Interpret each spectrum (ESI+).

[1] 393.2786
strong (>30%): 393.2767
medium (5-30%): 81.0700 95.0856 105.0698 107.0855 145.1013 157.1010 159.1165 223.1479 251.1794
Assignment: Ion formula C27H37O2+; adduct and structure open. Estimated probability 0.97. It comes off at 272 s.
Peaks: 81.0700: C6H9+ | 95.0856: C7H11+ | 105.0698: C8H9+ | 107.0855: C8H11+ | 145.1013: C11H13+ | 157.1010: C12H13+ | 159.1165: C12H15+ | 223.1479: C17H19+ (loss of C10H18O2) | 251.1794: C19H23+ (loss of C8H14O2) | 393.2767: precursor

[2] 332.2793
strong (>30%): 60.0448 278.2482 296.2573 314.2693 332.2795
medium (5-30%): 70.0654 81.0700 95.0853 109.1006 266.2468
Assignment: Likely formula C18H37NO4 ([M+H]+, ion C18H38NO4+). Estimated probability 0.77. It comes off at 273 s.
Ranked candidates for C18H37NO4 [M+H]+: OCC(O)CCCCCCCCCCC1CCC(O)C(CO)N1: 0.14 | something else: 0.86
Peaks: 60.0448: C2H6NO+ | 70.0654: C4H8N+ | 81.0700: C6H9+ | 95.0853: C7H11+ | 109.1006: C8H13+ | 266.2468: C17H32NO+ (loss of CH6O3) | 278.2482: C18H32NO+ (loss of 3 H2O) | 296.2573: C18H34NO2+ (loss of 2 H2O) | 314.2693: C18H36NO3+ (loss of H2O) | 332.2795: precursor

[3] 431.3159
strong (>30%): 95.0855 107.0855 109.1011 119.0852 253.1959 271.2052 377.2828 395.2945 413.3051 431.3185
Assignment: No confident match or formula. It comes off at 273 s.

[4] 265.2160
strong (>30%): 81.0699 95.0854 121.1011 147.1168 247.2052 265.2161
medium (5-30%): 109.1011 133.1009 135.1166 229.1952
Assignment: Ion formula C17H29O2+; adduct and structure open. Estimated probability 0.99. It comes off at 274 s.
Peaks: 81.0699: C6H9+ (loss of C11H20O2) | 95.0854: C7H11+ (loss of C10H18O2) | 109.1011: C8H13+ (loss of C9H16O2) | 121.1011: C9H13+ (loss of C8H16O2) | 133.1009: C10H13+ (loss of C7H16O2) | 135.1166: C10H15+ (loss of C7H14O2) | 147.1168: C11H15+ (loss of C6H14O2) | 229.1952: C17H25+ (loss of 2 H2O) | 247.2052: C17H27O+ (loss of H2O) | 265.2161: precursor

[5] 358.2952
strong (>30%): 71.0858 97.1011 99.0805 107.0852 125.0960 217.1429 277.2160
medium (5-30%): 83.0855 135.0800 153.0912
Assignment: Ion formula C20H40NO4+; adduct and structure open. Estimated probability 0.91. It comes off at 274 s.
Peaks: 71.0858: C5H11+ | 83.0855: C6H11+ | 97.1011: C7H13+ | 99.0805: C6H11O+ | 107.0852: C8H11+ | 125.0960: C8H13O+ | 135.0800: C9H11O+ | 153.0912: C9H13O2+ | 217.1429: C11H21O4+ (loss of C9H19N) | 277.2160: C18H29O2+ (loss of C2H11NO2)

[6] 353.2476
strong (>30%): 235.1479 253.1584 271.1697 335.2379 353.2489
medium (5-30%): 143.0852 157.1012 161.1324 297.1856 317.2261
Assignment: Ion formula C24H33O2+; adduct and structure open. Class: Steroids and steroid derivatives. Estimated probability 0.99. It comes off at 277 s.
Peaks: 143.0852: C11H11+ | 157.1012: C12H13+ (loss of C12H20O2) | 161.1324: C12H17+ (loss of C12H16O2) | 235.1479: C18H19+ (loss of C6H14O2) | 253.1584: C18H21O+ (loss of C6H12O) | 271.1697: C18H23O2+ (loss of C6H10) | 297.1856: C20H25O2+ (loss of C4H8) | 317.2261: C24H29+ (loss of 2 H2O) | 335.2379: C24H31O+ (loss of H2O) | 353.2489: precursor

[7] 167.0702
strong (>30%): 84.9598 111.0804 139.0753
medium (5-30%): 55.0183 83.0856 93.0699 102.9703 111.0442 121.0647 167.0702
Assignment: Ion formula C9H11O3+; adduct and structure open. Estimated probability 1.00. It comes off at 282 s.
Peaks: 55.0183: C3H3O+ (loss of C6H8O2) | 83.0856: C6H11+ (loss of C3O3) | 93.0699: C7H9+ (loss of C2H2O3) | 111.0442: C6H7O2+ (loss of C3H4O) | 111.0804: C7H11O+ (loss of C2O2) | 121.0647: C8H9O+ (loss of CH2O2) | 139.0753: C8H11O2+ (loss of CO) | 167.0702: precursor

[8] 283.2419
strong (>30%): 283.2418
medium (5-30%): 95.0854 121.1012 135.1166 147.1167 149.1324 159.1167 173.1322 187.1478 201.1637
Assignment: Ion formula C21H31+; adduct and structure open. Estimated probability 0.95. It comes off at 282 s.
Ranked candidates for C21H34O2 [M+H-2H2O]+: C=CC1CCC2C3C(O)CC4CC(O)CCC4(C)C3CCC12C: 0.16 | C=CC1CCC2C3CCC4CC(O)CCC4(C)C3CC(O)C12C: 0.09 | something else: 0.75
Peaks: 95.0854: C7H11+ (loss of C14H20) | 121.1012: C9H13+ (loss of C12H18) | 135.1166: C10H15+ (loss of C11H16) | 147.1167: C11H15+ (loss of C10H16) | 149.1324: C11H17+ (loss of C10H14) | 159.1167: C12H15+ (loss of C9H16) | 173.1322: C13H17+ (loss of C8H14) | 187.1478: C14H19+ (loss of C7H12) | 201.1637: C15H21+ (loss of C6H10) | 283.2418: precursor

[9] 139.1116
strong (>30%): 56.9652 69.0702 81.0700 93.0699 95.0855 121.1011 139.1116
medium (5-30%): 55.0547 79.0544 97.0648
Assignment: Ion formula C9H15O+; adduct and structure open. Estimated probability 1.00. It comes off at 283 s.
Peaks: 55.0547: C4H7+ (loss of C5H8O) | 69.0702: C5H9+ (loss of C4H6O) | 79.0544: C6H7+ (loss of C3H8O) | 81.0700: C6H9+ (loss of C3H6O) | 93.0699: C7H9+ (loss of C2H6O) | 95.0855: C7H11+ (loss of C2H4O) | 97.0648: C6H9O+ (loss of C3H6) | 121.1011: C9H13+ (loss of H2O) | 139.1116: precursor

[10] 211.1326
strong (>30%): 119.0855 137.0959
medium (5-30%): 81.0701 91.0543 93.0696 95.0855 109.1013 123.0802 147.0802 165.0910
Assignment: Ion formula C12H19O3+; adduct and structure open. Estimated probability 1.00. It comes off at 284 s.
Peaks: 81.0701: C6H9+ (loss of C6H10O3) | 91.0543: C7H7+ (loss of C5H12O3) | 93.0696: C7H9+ (loss of C5H10O3) | 95.0855: C7H11+ (loss of C5H8O3) | 109.1013: C8H13+ (loss of C4H6O3) | 119.0855: C9H11+ (loss of C3H8O3) | 123.0802: C8H11O+ (loss of C4H8O2) | 137.0959: C9H13O+ (loss of C3H6O2) | 147.0802: C10H11O+ (loss of C2H8O2) | 165.0910: C10H13O2+ (loss of C2H6O)

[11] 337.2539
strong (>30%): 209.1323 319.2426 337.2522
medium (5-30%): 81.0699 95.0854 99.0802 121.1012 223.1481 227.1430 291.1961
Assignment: Ion formula C24H33O+; adduct and structure open. Estimated probability 0.92. It comes off at 284 s.
Peaks: 81.0699: C6H9+ | 95.0854: C7H11+ | 99.0802: C6H11O+ | 121.1012: C9H13+ | 209.1323: C16H17+ (loss of C8H16O) | 223.1481: C17H19+ (loss of C7H14O) | 227.1430: C16H19O+ (loss of C8H14) | 319.2426: C24H31+ (loss of H2O) | 337.2522: precursor

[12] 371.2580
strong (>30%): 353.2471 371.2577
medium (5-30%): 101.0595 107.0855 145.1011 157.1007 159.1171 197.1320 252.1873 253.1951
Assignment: Ion formula C24H35O3+; adduct and structure open. Class: Steroids and steroid derivatives. Estimated probability 1.00. It comes off at 285 s.
Peaks: 101.0595: C5H9O2+ | 107.0855: C8H11+ | 145.1011: C11H13+ | 157.1007: C12H13+ | 159.1171: C12H15+ | 197.1320: C15H17+ (loss of C9H18O3) | 252.1873: C19H24+• | 253.1951: C19H25+ (loss of C5H10O3) | 353.2471: C24H33O2+ (loss of H2O) | 371.2577: precursor

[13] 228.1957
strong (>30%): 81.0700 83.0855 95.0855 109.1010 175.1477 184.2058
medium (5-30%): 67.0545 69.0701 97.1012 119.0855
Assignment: Ion formula C13H26NO2+; adduct and structure open. Estimated probability 1.00. It comes off at 286 s.
Peaks: 67.0545: C5H7+ (loss of C8H19NO2) | 69.0701: C5H9+ (loss of C8H17NO2) | 81.0700: C6H9+ (loss of C7H17NO2) | 83.0855: C6H11+ (loss of C7H15NO2) | 95.0855: C7H11+ (loss of C6H15NO2) | 97.1012: C7H13+ (loss of C6H13NO2) | 109.1010: C8H13+ (loss of C5H13NO2) | 119.0855: C9H11+ (loss of C4H15NO2) | 175.1477: C13H19+ (loss of 2 H2O + NH3) | 184.2058: C12H26N+ (loss of CO2)

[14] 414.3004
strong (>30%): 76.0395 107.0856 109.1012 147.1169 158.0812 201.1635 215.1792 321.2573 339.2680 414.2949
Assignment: [M+H-2H2O]+, C26H43NO5, CC(CCC(=O)NCC(=O)O)C1CCC2C3C(O)CC4CC(O)CCC4(C)C3CCC12C, Glycoursodeoxycholic acid [level 2] The spectrum does not separate it from glycodeoxycholic acid (CC(CCC(=O)NCC(=O)O)C1CCC2C3CCC4CC(O)CCC4(C)C3CC(O)C12C). It comes off at 287 s.
Peaks: 76.0395: C2H6NO2+ | 107.0856: C8H11+ | 109.1012: C8H13+ | 147.1169: C11H15+ | 158.0812: C7H12NO3+ | 201.1635: C15H21+ | 215.1792: C16H23+ (loss of C10H17NO3) | 321.2573: C24H33+ (loss of C2H7NO3) | 339.2680: C24H35O+ (loss of C2H5NO2)

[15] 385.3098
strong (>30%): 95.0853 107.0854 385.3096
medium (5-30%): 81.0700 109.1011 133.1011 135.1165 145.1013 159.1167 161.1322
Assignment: Ion formula C26H41O2+; adduct and structure open. Class: Steroids and steroid derivatives. Estimated probability 1.00. It comes off at 290 s.
Peaks: 81.0700: C6H9+ | 95.0853: C7H11+ | 107.0854: C8H11+ | 109.1011: C8H13+ | 133.1011: C10H13+ | 135.1165: C10H15+ | 145.1013: C11H13+ | 159.1167: C12H15+ | 161.1322: C12H17+ | 385.3096: precursor

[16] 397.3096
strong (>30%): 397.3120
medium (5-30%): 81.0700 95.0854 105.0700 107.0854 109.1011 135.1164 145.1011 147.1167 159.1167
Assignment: Ion formula C27H41O2+; adduct and structure open. Estimated probability 1.00. It comes off at 293 s.
Ranked candidates: 3beta,7alpha-Dihydroxy-5-cholestenoate, CC(CCCC(C)C1CCC2C3C(O)C=C4CC(O)CCC4(C)C3CCC12C)C(=O)O as [M+H-2H2O]+: 0.22 | CC(CCCC(C)C1CCC2C3C=CC4=CC(O)CCC4(C)C3CCC12C)C(=O)O as [M+H-H2O]+: 0.04 | 3beta,4beta-dihydroxycholest-5-en-26-oate, CC(CCCC(C)C1CCC2C3CC=C4C(O)C(O)CCC4(C)C3CCC12C)C(=O)O as [M+H-2H2O]+: 0.04 | something else: 0.70
Peaks: 81.0700: C6H9+ | 95.0854: C7H11+ | 105.0700: C8H9+ | 107.0854: C8H11+ | 109.1011: C8H13+ | 135.1164: C10H15+ | 145.1011: C11H13+ | 147.1167: C11H15+ | 159.1167: C12H15+ | 397.3120: precursor

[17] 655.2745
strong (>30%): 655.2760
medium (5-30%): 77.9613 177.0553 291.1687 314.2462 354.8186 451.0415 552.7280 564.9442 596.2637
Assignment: Unknown. It comes off at 293 s.

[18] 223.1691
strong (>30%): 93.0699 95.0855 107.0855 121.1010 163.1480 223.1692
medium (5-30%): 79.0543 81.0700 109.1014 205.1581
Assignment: Ion formula C14H23O2+; adduct and structure open. Estimated probability 1.00. It comes off at 294 s.
Peaks: 79.0543: C6H7+ (loss of C8H16O2) | 81.0700: C6H9+ (loss of C8H14O2) | 93.0699: C7H9+ (loss of C7H14O2) | 95.0855: C7H11+ (loss of C7H12O2) | 107.0855: C8H11+ (loss of C6H12O2) | 109.1014: C8H13+ (loss of C6H10O2) | 121.1010: C9H13+ (loss of C5H10O2) | 163.1480: C12H19+ (loss of C2H4O2) | 205.1581: C14H21O+ (loss of H2O) | 223.1692: precursor

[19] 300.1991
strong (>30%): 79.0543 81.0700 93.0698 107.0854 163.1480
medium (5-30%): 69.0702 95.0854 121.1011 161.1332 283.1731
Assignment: Ion formula C16H30NO2S+; adduct and structure open. Estimated probability 0.93. It comes off at 296 s.
Peaks: 69.0702: C5H9+ | 79.0543: C6H7+ | 81.0700: C6H9+ | 93.0698: C7H9+ | 95.0854: C7H11+ | 107.0854: C8H11+ (loss of C8H19NO2S) | 121.1011: C9H13+ (loss of C7H17NO2S) | 161.1332: C12H17+ (loss of C4H13NO2S) | 163.1480: C12H19+ (loss of C4H11NO2S) | 283.1731: C16H27O2S+ (loss of NH3)

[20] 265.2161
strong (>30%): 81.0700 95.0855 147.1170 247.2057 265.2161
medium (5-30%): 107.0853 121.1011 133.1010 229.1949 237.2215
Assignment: Ion formula C17H29O2+; adduct and structure open. Estimated probability 0.99. It comes off at 297 s.
Peaks: 81.0700: C6H9+ (loss of C11H20O2) | 95.0855: C7H11+ (loss of C10H18O2) | 107.0853: C8H11+ (loss of C9H18O2) | 121.1011: C9H13+ (loss of C8H16O2) | 133.1010: C10H13+ (loss of C7H16O2) | 147.1170: C11H15+ (loss of C6H14O2) | 229.1949: C17H25+ (loss of 2 H2O) | 237.2215: C16H29O+ (loss of CO) | 247.2057: C17H27O+ (loss of H2O) | 265.2161: precursor

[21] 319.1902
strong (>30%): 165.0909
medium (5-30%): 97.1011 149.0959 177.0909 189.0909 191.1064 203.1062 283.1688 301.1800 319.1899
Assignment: Ion formula C19H27O4+; adduct and structure open. Estimated probability 1.00. It comes off at 297 s.
Peaks: 97.1011: C7H13+ | 149.0959: C10H13O+ (loss of C9H14O3) | 165.0909: C10H13O2+ (loss of C9H14O2) | 177.0909: C11H13O2+ (loss of C8H14O2) | 189.0909: C12H13O2+ (loss of C7H14O2) | 191.1064: C12H15O2+ (loss of C7H12O2) | 203.1062: C13H15O2+ (loss of C6H12O2) | 283.1688: C19H23O2+ (loss of 2 H2O) | 301.1800: C19H25O3+ (loss of H2O) | 319.1899: precursor

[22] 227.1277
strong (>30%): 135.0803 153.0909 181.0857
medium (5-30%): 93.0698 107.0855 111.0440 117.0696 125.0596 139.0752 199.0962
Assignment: Ion formula C12H19O4+; adduct and structure open. Estimated probability 1.00. It comes off at 299 s.
Peaks: 93.0698: C7H9+ (loss of C5H10O4) | 107.0855: C8H11+ (loss of C4H8O4) | 111.0440: C6H7O2+ (loss of C6H12O2) | 117.0696: C9H9+ (loss of C3H10O4) | 125.0596: C7H9O2+ (loss of C5H10O2) | 135.0803: C9H11O+ (loss of C3H8O3) | 139.0752: C8H11O2+ (loss of C4H8O2) | 153.0909: C9H13O2+ (loss of C3H6O2) | 181.0857: C10H13O3+ (loss of C2H6O) | 199.0962: C10H15O4+ (loss of C2H4)

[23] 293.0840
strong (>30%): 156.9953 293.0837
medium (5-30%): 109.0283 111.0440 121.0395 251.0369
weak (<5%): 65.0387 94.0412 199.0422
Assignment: Best structure, with high confidence: 4-((4-Isopropoxyphenyl)sulfonyl)phenol, CC(C)Oc1ccc(S(=O)(=O)c2ccc(O)cc2)cc1 (C15H16O4S, [M+H]+). Estimated probability 0.91. It comes off at 302 s.
Ranked candidates for C15H16O4S [M+H]+: 4-((4-Isopropoxyphenyl)sulfonyl)phenol, CC(C)Oc1ccc(S(=O)(=O)c2ccc(O)cc2)cc1: 0.91 | something else: 0.09
Peaks: 109.0283: C6H5O2+ (loss of C9H12O2S) | 111.0440: C6H7O2+ (loss of C9H10O2S) | 156.9953: C6H5O3S+ (loss of C9H12O) | 251.0369: C12H11O4S+ (loss of C3H6) | 293.0837: precursor

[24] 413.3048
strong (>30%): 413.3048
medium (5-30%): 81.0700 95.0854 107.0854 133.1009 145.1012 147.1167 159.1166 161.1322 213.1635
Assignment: Ion formula C27H41O3+; adduct and structure open. Class: Steroids and steroid derivatives. Estimated probability 1.00. It comes off at 303 s.
Ranked candidates for C27H44O5 [M+H-2H2O]+: CC(=CCCC(C)C1CCC2C3C(O)CC4CC(O)CCC4(C)C3CC(O)C12C)C(=O)O: 0.12 | something else: 0.88
Peaks: 81.0700: C6H9+ | 95.0854: C7H11+ | 107.0854: C8H11+ | 133.1009: C10H13+ | 145.1012: C11H13+ | 147.1167: C11H15+ | 159.1166: C12H15+ | 161.1322: C12H17+ | 213.1635: C16H21+ | 413.3048: precursor

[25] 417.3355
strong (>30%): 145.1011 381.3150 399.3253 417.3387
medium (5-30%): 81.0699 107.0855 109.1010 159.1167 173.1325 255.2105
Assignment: Likely formula C27H48O5 ([M+H-2H2O]+, ion C27H45O3+). Estimated probability 0.89. It comes off at 304 s.
Ranked candidates for C27H48O5 [M+H-2H2O]+: CC(CO)CC(O)CC(C)C1CCC2C3C(O)CC4CC(O)CCC4(C)C3CC(O)C12C: 0.06 | Latimerol, CC(CCCC(CO)CO)C1CCC2C3C(O)CC4CC(O)CCC4(C)C3CC(O)C12C: 0.05 | 5beta-Bufol, CC(CCCC(C)(O)CO)C1CCC2C3C(O)CC4CC(O)CCC4(C)C3CC(O)C12C: 0.04 | something else: 0.85
Peaks: 81.0699: C6H9+ | 107.0855: C8H11+ | 109.1010: C8H13+ | 145.1011: C11H13+ | 159.1167: C12H15+ | 173.1325: C13H17+ | 255.2105: C19H27+ (loss of C8H18O3) | 381.3150: C27H41O+ (loss of 2 H2O) | 399.3253: C27H43O2+ (loss of H2O) | 417.3387: precursor

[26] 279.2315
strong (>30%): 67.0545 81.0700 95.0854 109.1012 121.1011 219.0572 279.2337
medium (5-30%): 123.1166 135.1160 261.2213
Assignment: Ion formula C18H31O2+; adduct and structure open. Estimated probability 1.00. It comes off at 304 s.
Peaks: 67.0545: C5H7+ | 81.0700: C6H9+ (loss of C12H22O2) | 95.0854: C7H11+ (loss of C11H20O2) | 109.1012: C8H13+ (loss of C10H18O2) | 121.1011: C9H13+ (loss of C9H18O2) | 123.1166: C9H15+ (loss of C9H16O2) | 135.1160: C10H15+ (loss of C8H16O2) | 261.2213: C18H29O+ (loss of H2O) | 279.2337: precursor

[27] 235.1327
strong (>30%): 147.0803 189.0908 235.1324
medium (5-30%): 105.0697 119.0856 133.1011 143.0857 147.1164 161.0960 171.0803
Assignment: Ion formula C14H19O3+; adduct and structure open. Estimated probability 1.00. It comes off at 305 s.
Peaks: 105.0697: C8H9+ (loss of C6H10O3) | 119.0856: C9H11+ (loss of C5H8O3) | 133.1011: C10H13+ (loss of C4H6O3) | 143.0857: C11H11+ (loss of C3H8O3) | 147.0803: C10H11O+ (loss of C4H8O2) | 147.1164: C11H15+ (loss of C3H4O3) | 161.0960: C11H13O+ (loss of C3H6O2) | 171.0803: C12H11O+ (loss of C2H8O2) | 189.0908: C12H13O2+ (loss of C2H6O) | 235.1324: precursor

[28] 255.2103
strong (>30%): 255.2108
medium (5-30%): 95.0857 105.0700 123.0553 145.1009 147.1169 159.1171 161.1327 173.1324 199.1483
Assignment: Ion formula C19H27+; adduct and structure open. Estimated probability 1.00. It comes off at 306 s.
Peaks: 95.0857: C7H11+ (loss of C12H16) | 105.0700: C8H9+ (loss of C11H18) | 145.1009: C11H13+ (loss of C8H14) | 147.1169: C11H15+ (loss of C8H12) | 159.1171: C12H15+ (loss of C7H12) | 161.1327: C12H17+ (loss of C7H10) | 173.1324: C13H17+ (loss of C6H10) | 199.1483: C15H19+ (loss of C4H8) | 255.2108: precursor

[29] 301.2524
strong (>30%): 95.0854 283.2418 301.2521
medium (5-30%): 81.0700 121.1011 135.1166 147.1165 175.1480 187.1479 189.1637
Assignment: Ion formula C21H33O+; adduct and structure open. Estimated probability 1.00. It comes off at 306 s.
Peaks: 81.0700: C6H9+ | 95.0854: C7H11+ | 121.1011: C9H13+ (loss of C12H20O) | 135.1166: C10H15+ (loss of C11H18O) | 147.1165: C11H15+ (loss of C10H18O) | 175.1480: C13H19+ (loss of C8H14O) | 187.1479: C14H19+ (loss of C7H14O) | 189.1637: C14H21+ (loss of C7H12O) | 283.2418: C21H31+ (loss of H2O) | 301.2521: precursor

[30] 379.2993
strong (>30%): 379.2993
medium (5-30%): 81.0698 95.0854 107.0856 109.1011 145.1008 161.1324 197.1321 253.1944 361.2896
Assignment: Ion formula C27H39O+; adduct and structure open. Estimated probability 1.00. It comes off at 306 s.
Peaks: 81.0698: C6H9+ | 95.0854: C7H11+ | 107.0856: C8H11+ | 109.1011: C8H13+ | 145.1008: C11H13+ | 161.1324: C12H17+ | 197.1321: C15H17+ (loss of C12H22O) | 253.1944: C19H25+ (loss of C8H14O) | 361.2896: C27H37+ (loss of H2O) | 379.2993: precursor

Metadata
Source given for the study: environmental samples
Mass spectrometer: Q Exactive
Preparation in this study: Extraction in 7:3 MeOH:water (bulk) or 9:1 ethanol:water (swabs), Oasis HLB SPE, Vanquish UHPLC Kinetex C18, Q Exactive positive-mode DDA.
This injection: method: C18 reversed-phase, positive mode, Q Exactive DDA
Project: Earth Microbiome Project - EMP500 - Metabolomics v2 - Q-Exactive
